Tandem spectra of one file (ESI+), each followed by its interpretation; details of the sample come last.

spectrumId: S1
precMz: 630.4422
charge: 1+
57.0342 0.053 [C3H5O+] | 59.0498 1.000 [C3H7O+] | 73.0653 0.057 [C4H9O+] | 103.0757 0.124 [C5H11O2+] | 117.0548 0.041 [C5H9O3+] | 117.0912 0.124 [C6H13O2+] | 131.0704 0.581 [C6H11O3+]
Interpretation: Likely formula C30H60O12 ([M+NH4]+, ion C30H64NO12+). Confidence 0.94. RT 8.4 min.
Structure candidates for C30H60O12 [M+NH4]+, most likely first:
0.11 CC(O)COC(C)COC(C)COC(C)COC(C)COC(C)COC(C)COC(C)COC(C)COC(C)C(=O)O (in silico)
0.04 CC(O)COC(C)COC(C)COC(C)COC(C)COC(C)COC(C)COC(C)COC(C)COCCC(=O)O
0.85 none of these

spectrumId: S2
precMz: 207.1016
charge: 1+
91.0546 0.082 [C7H7+] | 95.0857 0.044 | 105.0697 0.028 [C8H9+] | 107.0494 0.069 | 107.0855 0.032 | 115.0545 0.252 [C9H7+ (loss of C3H8O3)] | 115.9643 0.055 | 117.0703 0.034 [C9H9+ (loss of C3H6O3)] | 119.0861 0.154 [C9H11+ (loss of C3H4O3)] | 129.0700 0.100 [C10H9+ (loss of C2H6O3)]
132.0567 0.042 | 133.1011 0.037 | 143.0494 0.117 [C10H7O+ (loss of C2H8O2)] | 147.0804 0.403 [C10H11O+ (loss of C2H4O2)] | 147.1171 0.052 | 160.0516 0.039 | 161.0966 0.030 | 161.1325 0.031 | 175.0755 0.571 [C11H11O2+ (loss of CH4O)] | 189.1636 0.031
192.0781 0.039 | 207.1015 1.000 [precursor]
Interpretation: Level 3: related to the [M+H-H2O]+ ion of Sinapyl alcohol, COc1cc(C=CCO)cc(OC)c1O, with +CH2 (+14.0157 Da). 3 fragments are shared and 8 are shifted. Ion formula C12H15O3+. The link is tentative. RT 7.9 min.

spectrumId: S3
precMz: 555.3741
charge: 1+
59.0499 1.000 [C3H7O+] | 103.0758 0.115 [C5H11O2+] | 117.0911 0.063 [C6H13O2+] | 131.0704 0.423 [C6H11O3+] | 223.1925 0.070
Interpretation: Ion formula C27H55O11+; adduct and structure open. Confidence 0.96. RT 7.8 min.

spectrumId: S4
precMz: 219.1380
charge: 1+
69.0341 0.121 [C4H5O+] | 81.0703 0.159 [C6H9+] | 85.0287 0.147 [C4H5O2+] | 93.0702 0.201 [C7H9+] | 95.0856 0.118 [C7H11+] | 105.0699 0.128 [C8H9+] | 107.0857 0.240 [C8H11+] | 119.0856 0.298 [C9H11+] | 121.1014 0.722 [C9H13+ (loss of C5H6O2)] | 133.1006 0.152 [C10H13+ (loss of C4H6O2)]
135.1165 0.224 [C10H15+ (loss of C4H4O2)] | 145.1007 0.319 [C11H13+ (loss of C3H6O2)] | 159.1166 0.382 [C12H15+ (loss of C2H4O2)] | 161.1327 0.117 [C12H17+ (loss of C2H2O2)] | 163.0749 0.140 [C10H11O2+ (loss of C4H8)] | 173.0953 0.150 [C12H13O+ (loss of C2H6O)] | 173.1321 0.255 [C13H17+ (loss of CH2O2)] | 177.1273 0.137 [C12H17O+ (loss of C2H2O)] | 201.1275 0.142 [C14H17O+ (loss of H2O)] | 201.1636 0.167
203.1422 0.411 | 219.1379 1.000 [precursor]
Interpretation: Ion formula C14H19O2+; adduct and structure open. Confidence 1.00. RT 8.1 min.

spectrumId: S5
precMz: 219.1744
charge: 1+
81.0705 0.087 [C6H9+] | 95.0855 0.043 [C7H11+] | 105.0701 0.078 [C8H9+] | 107.0859 0.072 [C8H11+] | 119.0857 0.090 [C9H11+] | 121.1013 0.072 [C9H13+ (loss of C6H10O)] | 131.0856 0.077 [C10H11+ (loss of C5H12O)] | 133.1014 0.064 [C10H13+ (loss of C5H10O)] | 135.0795 0.046 | 145.1008 0.141 [C11H13+ (loss of C4H10O)]
147.0812 0.045 [C10H11O+ (loss of C5H12)] | 159.1170 0.135 [C12H15+ (loss of C3H8O)] | 161.0964 0.043 [C11H13O+ (loss of C4H10)] | 161.1334 0.045 [C12H17+ (loss of C3H6O)] | 163.0748 0.045 | 163.1107 0.045 | 173.1324 0.109 [C13H17+ (loss of C2H6O)] | 175.1452 0.043 | 177.0906 0.042 | 201.1643 0.078 [C15H21+ (loss of H2O)]
203.1429 0.217 [C14H19O+ (loss of CH4)] | 219.1734 1.000 [precursor]
Interpretation: Ion formula C15H23O+; adduct and structure open. Confidence 1.00. RT 8.1 min.

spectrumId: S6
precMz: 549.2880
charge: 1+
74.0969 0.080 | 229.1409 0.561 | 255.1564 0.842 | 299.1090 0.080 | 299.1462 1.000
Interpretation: Not annotated. RT 8.4 min.

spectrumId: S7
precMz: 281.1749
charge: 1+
69.0704 0.049 [C5H9+] | 71.9937 0.044 | 73.0474 0.044 | 83.0859 0.046 [C6H11+] | 91.0546 1.000 [C7H7+] | 95.0861 0.065 [C7H11+] | 99.0561 0.042 | 105.0700 0.051 [C8H9+] | 117.0653 0.089 | 118.9936 0.041
119.0846 0.041 | 133.1013 0.050 [C10H13+] | 143.0652 0.047 | 185.0608 0.052 | 199.1443 0.103 | 221.1336 0.056 | 235.1704 0.046 [C15H23O2+ (loss of CH2O2)] | 263.1643 0.122 [C16H23O3+ (loss of H2O)] | 266.9990 0.121
Interpretation: Ion formula C16H25O4+; adduct and structure open. Confidence 0.96. RT 8.0 min.

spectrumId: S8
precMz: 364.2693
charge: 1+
57.0342 1.000 [C3H5O+] | 59.0496 0.087 [C3H7O+] | 74.0969 0.126 | 99.0805 0.150 [C6H11O+] | 115.0755 0.156 [C6H11O2+] | 116.9475 0.040 | 157.1218 0.125 [C9H17O2+] | 293.0323 0.049 | 303.3253 0.047
Interpretation: Likely formula C18H34O6 ([M+NH4]+, ion C18H38NO6+). Confidence 0.93. RT 7.9 min.

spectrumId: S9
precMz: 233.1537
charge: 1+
81.0706 0.044 [C6H9+] | 95.0857 0.061 [C7H11+] | 105.0702 0.059 [C8H9+] | 119.0857 0.071 [C9H11+] | 121.0647 0.078 [C8H9O+] | 123.0801 0.048 [C8H11O+] | 131.0856 0.089 [C10H11+] | 133.1011 0.055 [C10H13+] | 145.1009 0.118 [C11H13+ (loss of C4H8O2)] | 149.0956 0.095 [C10H13O+ (loss of C5H8O)]
159.0805 0.095 [C11H11O+ (loss of C4H10O)] | 159.1168 0.085 [C12H15+ (loss of C3H6O2)] | 163.1117 0.048 [C11H15O+ (loss of C4H6O)] | 173.0956 0.051 [C12H13O+ (loss of C3H8O)] | 173.1328 0.105 [C13H17+ (loss of C2H4O2)] | 177.0909 0.045 [C11H13O2+ (loss of C4H8)] | 177.1282 0.055 [C12H17O+ (loss of C3H4O)] | 187.1121 0.056 [C13H15O+ (loss of C2H6O)] | 187.1481 0.101 [C14H19+ (loss of CH2O2)] | 215.1063 0.066
215.1430 0.066 [C15H19O+ (loss of H2O)] | 233.1534 1.000 [precursor]
Interpretation: Ion formula C15H21O2+; adduct and structure open. Confidence 1.00. RT 7.8 min.
Structure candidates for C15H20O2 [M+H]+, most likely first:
0.15 C=C1C(=O)OC2CC3(C)CCCC(=C)C3CC12
0.85 none of these

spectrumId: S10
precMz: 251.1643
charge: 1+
57.0706 0.077 [C4H9+] | 59.0500 0.081 [C3H7O+] | 67.0551 0.068 [C5H7+] | 71.0862 0.141 [C5H11+] | 79.0550 0.075 [C6H7+] | 81.0704 0.115 [C6H9+] | 93.0703 0.167 [C7H9+] | 95.0858 0.132 [C7H11+] | 99.0806 0.077 [C6H11O+] | 107.0860 0.184 [C8H11+]
109.0649 0.081 [C7H9O+] | 109.1015 0.075 [C8H13+] | 121.1011 0.105 [C9H13+] | 123.0808 0.069 [C8H11O+] | 131.0859 0.094 [C10H11+] | 135.0808 0.104 [C9H11O+] | 147.1172 0.085 [C11H15+] | 165.1275 0.099 [C11H17O+ (loss of C4H6O2)] | 191.1429 1.000 [C13H19O+ (loss of C2H4O2)] | 205.1595 0.156 [C14H21O+ (loss of CH2O2)]
233.1531 0.124 [C15H21O2+ (loss of H2O)] | 251.1639 0.364 [precursor]
Interpretation: Ion formula C15H23O3+; adduct and structure open. Confidence 1.00. RT 8.0 min.

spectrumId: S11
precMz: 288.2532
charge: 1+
57.0706 0.033 [C4H9+] | 58.0658 0.093 [C3H8N+] | 59.0737 0.043 | 60.0815 0.114 [C3H10N+] | 71.0735 0.033 | 71.0860 0.016 [C5H11+] | 86.0970 0.397 [C5H12N+] | 100.0758 0.020 [C5H10NO+] | 130.0864 0.032 [C6H12NO2+] | 137.0601 0.018
203.0701 0.075 | 242.1542 0.019 | 288.2532 1.000 [precursor]
Interpretation: Ion formula C16H34NO3+; adduct and structure open. Confidence 1.00. RT 7.8 min.

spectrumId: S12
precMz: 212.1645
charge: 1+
55.0550 0.080 [C4H7+] | 69.0705 0.292 [C5H9+] | 84.0449 0.784 [C4H6NO+] | 104.1432 0.036 | 124.0834 0.037 | 212.1646 1.000 [precursor]
Interpretation: Ion formula C12H22NO2+; adduct and structure open. Confidence 0.99. RT 7.9 min.

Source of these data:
Source given for the study: environmental samples
Acquired on: Q Exactive HF
Study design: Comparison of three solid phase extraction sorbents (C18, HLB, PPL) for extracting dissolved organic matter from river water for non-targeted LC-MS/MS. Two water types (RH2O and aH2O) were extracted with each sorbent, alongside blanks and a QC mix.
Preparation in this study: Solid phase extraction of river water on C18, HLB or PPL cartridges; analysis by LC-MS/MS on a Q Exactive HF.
Extract: PPL solid phase extraction
Material: river water dissolved organic matter
Project: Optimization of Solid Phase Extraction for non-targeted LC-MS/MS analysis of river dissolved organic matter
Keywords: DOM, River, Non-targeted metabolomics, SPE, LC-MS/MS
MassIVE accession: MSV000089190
